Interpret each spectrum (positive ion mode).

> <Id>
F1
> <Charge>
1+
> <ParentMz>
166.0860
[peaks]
93.0698 (46) <C7H9+ (loss of C2H3NO2)>
103.0541 (144) <C8H7+ (loss of CH5NO2)>
120.0806 (999) <C8H10N+ (loss of CH2O2)>
Assignment: Level 2: Phenylalanine | C9H11NO2 | [M+H]+ | NC(Cc1ccccc1)C(=O)O. tR 13.3 min. Energy setting: 50.

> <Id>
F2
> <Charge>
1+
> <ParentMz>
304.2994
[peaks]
58.0651 (426) <C3H8N+>
70.0651 (47) <C4H8N+>
86.9811 (41)
91.0541 (999) <C7H7+>
212.2370 (233) <C14H30N+ (loss of C7H8)>
304.2998 (305) <C21H38N+ (precursor)>
Assignment: [M]+ of C21H38N: Benzododecinium, CCCCCCCCCCCC[N+](C)(C)Cc1ccccc1, or an isomer much like it. tR 13.3 min. Energy setting: 50.
Possible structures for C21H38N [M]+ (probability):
- Benzododecinium, CCCCCCCCCCCC[N+](C)(C)Cc1ccccc1 97%
- none of these 3%

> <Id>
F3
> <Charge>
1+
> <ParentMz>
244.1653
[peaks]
70.0650 (351) <C4H8N+ (loss of C7H14N2O3)>
84.0807 (999) <C5H10N+ (loss of C6H12N2O3)>
101.1072 (43) <C5H13N2+ (loss of C6H9NO3)>
116.0704 (69) <C5H10NO2+ (loss of C6H12N2O)>
129.1026 (42) <C6H13N2O+ (loss of C5H9NO2)>
147.1126 (49) <C6H15N2O2+ (loss of C5H7NO)>
244.1647 (41) <C11H22N3O3+ (precursor)>
Assignment: The ion is C11H22N3O3+. tR 13.3 min. Energy setting: 50.

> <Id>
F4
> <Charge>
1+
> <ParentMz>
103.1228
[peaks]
69.0698 (80)
86.0963 (999) <C5H12N+ (loss of NH3)>
Assignment: The ion is C5H15N2+. Possibly formed in the source. tR 13.3 min. Energy setting: 50.

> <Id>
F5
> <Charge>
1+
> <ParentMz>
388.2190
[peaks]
63.0528 (146)
70.0649 (999) <C4H8N+>
84.0807 (863) <C5H10N+>
86.0599 (853) <C4H8NO+>
129.1026 (447) <C6H13N2O+>
130.0863 (263) <C6H12NO2+>
143.0816 (359) <C6H11N2O2+>
147.1133 (313) <C6H15N2O2+>
155.8004 (168)
171.0770 (364) <C7H11N2O3+>
388.2219 (211) <C16H30N5O6+ (precursor)>
Assignment: Likely formula C16H29N5O6 ([M+H]+, ion C16H30N5O6+). tR 13.3 min. Energy setting: 50.

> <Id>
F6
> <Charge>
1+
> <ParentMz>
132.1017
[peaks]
41.0385 (41) <C3H5+ (loss of C3H9NO2)>
44.0494 (130) <C2H6N+ (loss of C4H8O2)>
56.0496 (45)
57.0334 (124)
69.0699 (67) <C5H9+ (loss of CH5NO2)>
84.0807 (208)
86.0600 (75)
86.0964 (999) <C5H12N+ (loss of CH2O2)>
Assignment: [M+H]+ of C6H13NO2. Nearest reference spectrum Leucine, CC(C)CC(N)C(=O)O; the fit is partial, so an isomer is as likely. The spectrum does not separate it from Norleucine (CCCCC(N)C(=O)O). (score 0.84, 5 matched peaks). tR 13.3 min. Energy setting: 50.

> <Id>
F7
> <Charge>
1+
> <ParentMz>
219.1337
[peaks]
60.0444 (838) <C2H6NO+ (loss of C7H13NO3)>
72.0809 (336) <C4H10N+ (loss of C5H9NO4)>
74.0601 (999) <C3H8NO+ (loss of C6H11NO3)>
86.0965 (606) <C5H12N+ (loss of C4H7NO4)>
Assignment: Likely formula C9H18N2O4 ([M+H]+, ion C9H19N2O4+). tR 13.3 min. Energy setting: 50.

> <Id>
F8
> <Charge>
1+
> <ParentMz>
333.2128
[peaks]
55.0541 (158) <C4H7+>
60.0442 (135) <C2H6NO+>
72.0807 (930) <C4H10N+>
73.0838 (185)
84.0808 (999) <C5H10N+>
85.0842 (557)
129.1022 (304) <C6H13N2O+>
130.0864 (215) <C6H12NO2+>
130.1052 (198)
131.0898 (188)
147.1135 (170) <C6H15N2O2+ (loss of C8H14N2O3)>
148.1184 (146)
179.0392 (133)
234.1455 (209) <C9H20N3O4+ (loss of C5H9NO)>
235.1478 (353)
306.8416 (141)
Assignment: Likely formula C14H28N4O5 ([M+H]+, ion C14H29N4O5+). Class: Polypeptides. tR 13.3 min. Energy setting: 50.
Possible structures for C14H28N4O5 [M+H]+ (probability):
- valylseryllysine, CC(C)C(N)C(=O)NC(CO)C(=O)NC(CCCCN)C(=O)O 49%
- none of these 51%

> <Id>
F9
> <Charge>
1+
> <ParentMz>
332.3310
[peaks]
58.0650 (368) <C3H8N+>
72.0808 (93) <C4H10N+>
84.0808 (174) <C5H10N+>
91.0541 (999) <C7H7+>
240.2679 (205) <C16H34N+ (loss of C7H8)>
332.3306 (327) <C23H42N+ (precursor)>
Assignment: The ion is C23H42N+. tR 13.3 min. Energy setting: 50.

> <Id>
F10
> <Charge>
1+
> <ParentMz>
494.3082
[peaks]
70.0648 (548) <C4H8N+>
84.0805 (589) <C5H10N+>
86.0957 (113) <C5H12N+>
110.0710 (999) <C5H8N3+>
129.1022 (409) <C6H13N2O+>
149.9878 (88)
156.0768 (390) <C6H10N3O2+>
210.1074 (90) <C6H16N3O5+>
235.1179 (118) <C11H15N4O2+>
380.7819 (110)
Assignment: Likely formula C23H39N7O5 ([M+H]+, ion C23H40N7O5+). Class: Polypeptides. tR 13.3 min. Energy setting: 50.

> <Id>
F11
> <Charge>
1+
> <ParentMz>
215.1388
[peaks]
70.0650 (999) <C4H8N+ (loss of C6H11NO3)>
Assignment: The ion is C10H19N2O3+. Possibly formed in the source. tR 13.3 min. Energy setting: 50.

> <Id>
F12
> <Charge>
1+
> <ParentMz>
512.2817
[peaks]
63.9321 (197)
84.0811 (697) <C5H10N+>
110.0714 (999) <C5H8N3+>
129.1027 (503) <C6H13N2O+>
156.0773 (588) <C6H10N3O2+>
215.8107 (244)
244.1286 (186) <C10H18N3O4+>
Assignment: The ion is C22H38N7O7+. tR 13.3 min. Energy setting: 50.

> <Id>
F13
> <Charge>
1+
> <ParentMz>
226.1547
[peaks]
58.0650 (999) <C3H8N+ (loss of C8H12N2O2)>
59.0685 (551)
70.0650 (800) <C4H8N+ (loss of C7H12N2O2)>
84.0808 (268) <C5H10N+ (loss of C6H10N2O2)>
125.0708 (654) <C6H9N2O+ (loss of C5H11NO)>
154.0733 (230) <C7H10N2O2+•>
168.0688 (320)
169.0722 (479)
172.1933 (101)
209.1283 (743) <C11H17N2O2+ (loss of NH3)>
226.1550 (192) <C11H20N3O2+ (precursor)>
Assignment: Likely formula C11H19N3O2 ([M+H]+, ion C11H20N3O2+). tR 13.3 min. Energy setting: 50.
Possible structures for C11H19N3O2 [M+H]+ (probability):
- NCCCCC1NC(=O)C2CCCN2C1=O 45%
- none of these 55%

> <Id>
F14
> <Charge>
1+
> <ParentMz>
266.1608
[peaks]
84.0808 (403) <C5H10N+ (loss of C7H10N4O2)>
88.0867 (110) <C3H10N3+ (loss of C9H10N2O2)>
110.0712 (999) <C5H8N3+ (loss of C7H12N2O2)>
129.1026 (179) <C6H13N2O+ (loss of C6H7N3O)>
131.9085 (108)
243.7684 (102)
249.1347 (296) <C12H17N4O2+ (loss of NH3)>
Assignment: The ion is C12H20N5O2+. tR 13.3 min. Energy setting: 50.

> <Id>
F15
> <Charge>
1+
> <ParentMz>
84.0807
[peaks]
42.0337 (11) <C2H4N+ (loss of C3H6)>
55.0541 (25) <C4H7+ (loss of CH3N)>
56.0494 (191) <C3H6N+ (loss of C2H4)>
67.0541 (18) <C5H7+ (loss of NH3)>
84.0806 (999) <C5H10N+ (precursor)>
Assignment: The ion is C5H10N+. tR 13.3 min. Energy setting: 50.
Possible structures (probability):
- Prolinol, OCC1CCCN1 as [M+H-H2O]+ 14%
- piperidin-3-ol, OC1CCCNC1 as [M+H-H2O]+ 10%
- Tetrahydropyridine, C1=CNCCC1 as [M+H]+ 5%
- none of these 71%

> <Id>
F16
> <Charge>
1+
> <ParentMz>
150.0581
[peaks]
56.0494 (999) <C3H6N+ (loss of C2H6O2S)>
61.0105 (709) <C2H5S+ (loss of C3H7NO2)>
74.0234 (92) <C2H4NO2+ (loss of C3H8S)>
87.0263 (115) <C4H7S+ (loss of CH5NO2)>
102.0556 (69) <C4H8NO2+ (loss of CH4S)>
104.0526 (431) <C4H10NS+ (loss of CH2O2)>
133.0320 (210) <C5H9O2S+ (loss of NH3)>
Assignment: Putatively Methionine (C5H11NO2S, [M+H]+): CSCCC(N)C(=O)O. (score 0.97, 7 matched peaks). tR 13.3 min. Energy setting: 50.

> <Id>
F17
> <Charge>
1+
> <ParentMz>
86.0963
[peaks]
41.0385 (12) <C3H5+ (loss of C2H7N)>
69.0698 (41) <C5H9+ (loss of NH3)>
86.0963 (999) <C5H12N+ (precursor)>
Assignment: The ion is C5H12N+. Possibly formed in the source. tR 13.3 min. Energy setting: 50.

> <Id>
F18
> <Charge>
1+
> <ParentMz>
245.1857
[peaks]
69.0697 (105) <C5H9+ (loss of C7H16N2O3)>
70.0650 (349) <C4H8N+ (loss of C8H17NO3)>
71.0685 (83)
72.0807 (43) <C4H10N+ (loss of C8H15NO3)>
84.0807 (490) <C5H10N+ (loss of C7H15NO3)>
85.0838 (353)
86.0964 (999) <C5H12N+ (loss of C7H13NO3)>
127.8565 (48)
Assignment: Likely formula C12H24N2O3 ([M+H]+, ion C12H25N2O3+). tR 13.3 min. Energy setting: 50.

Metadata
Source: Escherichia coli
MS platform: Thermo Orbitrap Exploris 240
Sample metadata: material: culture supernatant; strain: clinical isolate; time: 4 h; dose: 4x MIC
Dataset: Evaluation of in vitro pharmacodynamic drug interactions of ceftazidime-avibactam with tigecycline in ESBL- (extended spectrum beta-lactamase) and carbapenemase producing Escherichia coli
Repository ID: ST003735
